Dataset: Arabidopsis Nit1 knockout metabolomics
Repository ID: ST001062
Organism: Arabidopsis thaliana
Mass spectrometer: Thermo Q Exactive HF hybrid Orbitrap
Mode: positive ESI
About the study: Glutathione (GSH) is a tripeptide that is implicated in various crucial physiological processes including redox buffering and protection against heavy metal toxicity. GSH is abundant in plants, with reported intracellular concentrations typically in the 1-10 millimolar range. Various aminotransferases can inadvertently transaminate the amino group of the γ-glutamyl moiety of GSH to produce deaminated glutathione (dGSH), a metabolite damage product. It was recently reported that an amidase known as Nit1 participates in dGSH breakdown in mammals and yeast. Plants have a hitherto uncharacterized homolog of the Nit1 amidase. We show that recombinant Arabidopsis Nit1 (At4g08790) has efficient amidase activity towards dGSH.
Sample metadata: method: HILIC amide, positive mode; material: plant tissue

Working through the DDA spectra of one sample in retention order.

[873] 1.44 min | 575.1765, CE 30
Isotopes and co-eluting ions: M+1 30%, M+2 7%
1. 119.049 : 7 C8H7O+
2. 147.044 : 11 C9H7O2+
3. 175.039 : 46 C10H7O3+
4. 207.065 : 100 C11H11O4+
Identity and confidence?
Ion formula C28H31O13+; adduct and structure open. Confidence 0.99.

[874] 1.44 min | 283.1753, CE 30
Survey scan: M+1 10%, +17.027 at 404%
1. 89.060 : 100 C4H9O2+ from *CCOCCO
2. 133.086 : 46 C6H13O3+ from *CCOCCOCCO
3. 177.112 : 11 C8H17O4+ from *CCOCCOCCOCCO
4. 283.175 : 11 C12H27O7+ (precursor)
Best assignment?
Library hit: Hexaethylene glycol; C12H26O7; [M+H]+; OCCOCCOCCOCCOCCOCCO.

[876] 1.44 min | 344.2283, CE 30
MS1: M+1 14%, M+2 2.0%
1. 89.060 : 100 C4H9O2+ from *CCOCCO
2. 133.086 : 62 C6H13O3+ from *CCOCCOCCO
3. 177.112 : 17 C8H17O4+ from *CCOCCOCCOCCO
4. 327.202 : 44 C14H31O8+ loss of NH3
Annotation?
Best structure, with high confidence: heptaethylene glycol, OCCOCCOCCOCCOCCOCCOCCO (C14H30O8, [M+NH4]+). Likely class: Organooxygen compounds. Confidence 0.96.
Possible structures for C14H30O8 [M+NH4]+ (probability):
- heptaethylene glycol, OCCOCCOCCOCCOCCOCCOCCO (96%)
- none of these (4%)

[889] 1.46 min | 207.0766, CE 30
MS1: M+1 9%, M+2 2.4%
1. 91.054 : 6 C7H7+
2. 119.049 : 20 C8H7O+ loss of C2H4N2O2
3. 147.044 : 24 C9H7O2+ loss of CH4N2O
4. 162.055 : 100 C9H8NO2+ loss of CH3NO
5. 175.039 : 48
6. 190.050 : 31 C10H8NO3+ loss of NH3
What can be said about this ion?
Likely formula C10H10N2O3 ([M+H]+, ion C10H11N2O3+). Confidence 0.89.
Possible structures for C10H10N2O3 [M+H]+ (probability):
- 2-amino-2-(5-hydroxy-1H-indol-3-yl)acetic acid, NC(C(=O)O)c1c[nH]c2ccc(O)cc12 (6%)
- Caroxazone, NC(=O)CN1Cc2ccccc2OC1=O (4%)
- none of these (90%)

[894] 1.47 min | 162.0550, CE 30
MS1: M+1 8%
1. 91.054 : 1 C7H7+ loss of C2HNO2
2. 104.050 : 13 C7H6N+ loss of C2H2O2
3. 106.065 : 2 C7H8N+ loss of C2O2
4. 116.049 : 1 C8H6N+ loss of CH2O2
5. 132.044 : 12 C8H6NO+ loss of CH2O
6. 134.060 : 5 C8H8NO+ loss of CO
7. 144.045 : 1 C9H6NO+ loss of H2O
8. 147.031 : 1 C8H5NO2+•
9. 150.055 : 5
10. 160.051 : 1
11. 162.055 : 100
What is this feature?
Ion formula C9H8NO2+; adduct and structure open. Confidence 0.99.

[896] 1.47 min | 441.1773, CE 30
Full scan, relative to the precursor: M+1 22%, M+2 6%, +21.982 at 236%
1. 176.071 : 100 C10H10NO2+
2. 204.066 : 49 C11H10NO3+
3. 221.093 : 61 C11H13N2O3+
4. 263.877 : 4
Which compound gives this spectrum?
Ion formula C22H25N4O6+; adduct and structure open. Confidence 0.97.

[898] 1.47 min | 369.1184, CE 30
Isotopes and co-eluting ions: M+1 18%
1. 69.034 : 9 C4H5O+
2. 127.039 : 6 C6H7O3+
3. 147.044 : 6 C9H7O2+
4. 175.039 : 30 C10H7O3+
5. 207.065 : 100 C11H11O4+
6. 351.108 : 4 C17H19O8+ loss of H2O
What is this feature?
Ion formula C17H21O9+; adduct and structure open. Likely class: Cinnamic acids and derivatives. Confidence 1.00.

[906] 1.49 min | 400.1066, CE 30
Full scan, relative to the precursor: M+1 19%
1. 176.071 : 100 C10H10NO2+
2. 204.066 : 35 C11H10NO3+
3. 222.076 : 17 C11H12NO4+
Annotation?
Tentative composition C17H22NO8S+. Confidence 0.51.

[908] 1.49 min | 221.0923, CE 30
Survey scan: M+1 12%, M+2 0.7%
1. 162.055 : 6 C9H8NO2+ loss of C2H5NO
2. 176.071 : 100 C10H10NO2+ loss of CH3NO
3. 204.066 : 18 C11H10NO3+ loss of NH3
Annotation?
Likely formula C11H12N2O3 ([M+H]+, ion C11H13N2O3+). Confidence 0.98.
Possible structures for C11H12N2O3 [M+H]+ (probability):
- 5-hydroxy-l-tryptophan, NC(Cc1c[nH]c2ccc(O)cc12)C(=O)O (24%)
- 2-(5-methoxy-2-oxo-1,3-dihydroindol-3-yl)acetamide, COc1ccc2c(c1)C(CC(N)=O)C(=O)N2 (5%)
- 2-(6-hydroxy-5-methoxy-1H-indol-3-yl)acetamide, COc1cc2c(CC(N)=O)c[nH]c2cc1O (5%)
- none of these (66%)

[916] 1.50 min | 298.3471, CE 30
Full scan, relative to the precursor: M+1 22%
1. 57.070 : 1 C4H9+
2. 74.096 : 4 C4H12N+
3. 298.347 : 100 C20H44N+ (precursor)
Which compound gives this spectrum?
Ion formula C20H44N+; adduct and structure open. Confidence 1.00.

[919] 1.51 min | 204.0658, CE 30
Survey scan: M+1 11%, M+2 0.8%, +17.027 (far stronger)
1. 162.055 : 18 C9H8NO2+ loss of C2H2O
2. 176.071 : 100 C10H10NO2+ loss of CO
Which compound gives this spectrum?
Ion formula C11H10NO3+; adduct and structure open. Confidence 1.00.

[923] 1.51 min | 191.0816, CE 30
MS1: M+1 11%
1. 146.060 : 100 C9H8NO+ loss of CH3NO
2. 174.055 : 27 C10H8NO2+ loss of NH3
3. 191.082 : 5 C10H11N2O2+ (precursor)
Which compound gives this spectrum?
Ion formula C10H11N2O2+; adduct and structure open. Confidence 0.99.

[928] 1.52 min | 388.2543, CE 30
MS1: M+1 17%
1. 89.060 : 100 C4H9O2+ from *CCOCCO
2. 133.086 : 67 C6H13O3+ from *CCOCCOCCO
3. 177.113 : 23 C8H17O4+ from *CCOCCOCCOCCO
4. 221.138 : 4
5. 327.202 : 4 C14H31O8+ from *OCCOCCOCCOCCOCCOCCOCCO
6. 371.228 : 50 C16H35O9+ loss of NH3
Annotation?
Best structure, with high confidence: Octaethylene glycol, OCCOCCOCCOCCOCCOCCOCCOCCO (C16H34O9, [M+NH4]+). Likely class: Organooxygen compounds. Confidence 0.92.
Possible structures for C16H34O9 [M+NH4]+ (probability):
- Octaethylene glycol, OCCOCCOCCOCCOCCOCCOCCOCCO (92%)
- none of these (8%)

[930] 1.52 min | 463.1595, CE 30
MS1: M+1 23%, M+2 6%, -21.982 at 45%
1. 243.074 : 100 C11H12N2NaO3+
Which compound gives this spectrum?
Ion formula C22H24N4NaO6+; adduct and structure open. This ion alone may not settle the call. Confidence 0.95.

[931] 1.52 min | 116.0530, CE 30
1. 55.055 : 2 C4H7+ loss of CH3NS
2. 56.050 : 1 C3H6N+ loss of C2H4S
3. 59.991 : 6 CH2NS+ loss of C4H8
4. 65.039 : 1 C5H5+ loss of H5NS
5. 82.065 : 9 C5H8N+ loss of H2S
6. 83.073 : 2
7. 99.026 : 5 C5H7S+ loss of NH3
8. 116.053 : 100 C5H10NS+ (precursor)
Best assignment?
Ion formula C5H10NS+; adduct and structure open. Confidence 1.00.

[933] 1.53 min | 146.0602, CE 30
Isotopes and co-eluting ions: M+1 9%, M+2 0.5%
1. 55.054 : 1
2. 118.065 : 1 C8H8N+ loss of CO
3. 128.050 : 11 C9H6N+ loss of H2O
4. 146.060 : 100 C9H8NO+ (precursor)
What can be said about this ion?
Ion formula C9H8NO+; adduct and structure open. Confidence 1.00.

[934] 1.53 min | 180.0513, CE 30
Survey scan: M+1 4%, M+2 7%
1. 116.053 : 100 C5H10NS+ loss of CH4OS
Identity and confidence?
Likely formula C6H13NOS2 ([M+H]+, ion C6H14NOS2+). Confidence 0.99.

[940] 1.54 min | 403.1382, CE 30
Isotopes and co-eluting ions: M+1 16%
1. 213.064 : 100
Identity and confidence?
Not annotated.

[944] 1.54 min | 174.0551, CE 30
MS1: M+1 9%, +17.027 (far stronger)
1. 146.060 : 100 C9H8NO+ loss of CO
Identity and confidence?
Ion formula C10H8NO2+; adduct and structure open. Confidence 1.00.
Possible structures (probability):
- (2-oxo-2,3-dihydro-1H-indol-3-yl)acetic acid, O=C(O)CC1C(O)=Nc2ccccc21 as [M+H-H2O]+ (30%)
- 2-quinolinecarboxylic acid, O=C(O)c1ccc2ccccc2n1 as [M+H]+ (10%)
- N-Phenylmaleimide, O=C1C=CC(=O)N1c1ccccc1 as [M+H]+ (7%)
- none of these (53%)

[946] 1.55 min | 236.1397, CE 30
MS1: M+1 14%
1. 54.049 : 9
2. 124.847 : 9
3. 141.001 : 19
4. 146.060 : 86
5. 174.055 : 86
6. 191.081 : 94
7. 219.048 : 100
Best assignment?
No annotation.

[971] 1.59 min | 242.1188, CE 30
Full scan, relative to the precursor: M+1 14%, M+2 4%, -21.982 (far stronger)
1. 178.120 : 27 C9H17NNaO+ loss of CH4OS
2. 227.096 : 4
3. 242.119 : 100 C10H21NNaO2S+ (precursor)
Which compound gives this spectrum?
Ion formula C10H21NNaO2S+; adduct and structure open. This ion alone may not settle the call. Confidence 0.92.

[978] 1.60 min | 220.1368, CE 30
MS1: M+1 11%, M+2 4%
1. 69.070 : 19 C5H9+
2. 95.086 : 4 C7H11+
3. 111.117 : 5 C8H15+
4. 139.112 : 5 C9H15O+ loss of CH7NOS
5. 175.115 : 6 C9H19OS+ loss of CH3NO
6. 203.110 : 100 C10H19O2S+ loss of NH3
7. 220.137 : 15 C10H22NO2S+ (precursor)
What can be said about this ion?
Ion formula C10H22NO2S+; adduct and structure open. Confidence 0.94.

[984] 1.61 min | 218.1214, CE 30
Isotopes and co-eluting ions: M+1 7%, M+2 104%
1. 67.054 : 27 C5H7+
2. 95.085 : 6 C7H11+
3. 109.101 : 44 C8H13+
4. 119.086 : 12 C9H11+ loss of CH9NO2S
5. 137.096 : 100 C9H13O+ loss of CH7NOS
6. 173.099 : 12 C9H17OS+ loss of CH3NO
7. 201.095 : 68 C10H17O2S+ loss of NH3
8. 213.803 : 10
9. 218.121 : 23 C10H20NO2S+ (precursor)
What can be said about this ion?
Ion formula C10H20NO2S+; adduct and structure open. Confidence 0.96.

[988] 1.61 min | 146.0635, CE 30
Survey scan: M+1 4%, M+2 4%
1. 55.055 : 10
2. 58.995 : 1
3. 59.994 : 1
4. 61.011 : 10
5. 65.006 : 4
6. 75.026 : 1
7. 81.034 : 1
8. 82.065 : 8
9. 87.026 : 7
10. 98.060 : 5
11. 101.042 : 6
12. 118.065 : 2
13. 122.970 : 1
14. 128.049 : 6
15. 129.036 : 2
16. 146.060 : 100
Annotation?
No confident match or formula.

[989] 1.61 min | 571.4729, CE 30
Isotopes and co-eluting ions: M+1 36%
1. 55.055 : 20 C4H7+
2. 57.070 : 12 C4H9+
3. 67.054 : 16 C5H7+
4. 69.070 : 29 C5H9+
5. 71.086 : 8 C5H11+
6. 79.054 : 16 C6H7+
7. 81.070 : 18 C6H9+
8. 83.086 : 28 C6H11+
9. 91.054 : 6 C7H7+
10. 93.070 : 21 C7H9+
11. 95.086 : 16 C7H11+
12. 97.101 : 24 C7H13+
13. 105.070 : 5 C8H9+
14. 107.086 : 12 C8H11+
15. 109.101 : 7 C8H13+
16. 111.117 : 9 C8H15+
17. 119.086 : 5 C9H11+
18. 121.101 : 14 C9H13+
19. 133.101 : 5 C10H13+
20. 135.117 : 8 C10H15+
21. 261.221 : 4 C18H29O+
22. 571.472 : 100 C37H63O4+ (precursor)
Identity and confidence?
Ion formula C37H63O4+; adduct and structure open. Likely class: Glycerolipids. Confidence 0.99.
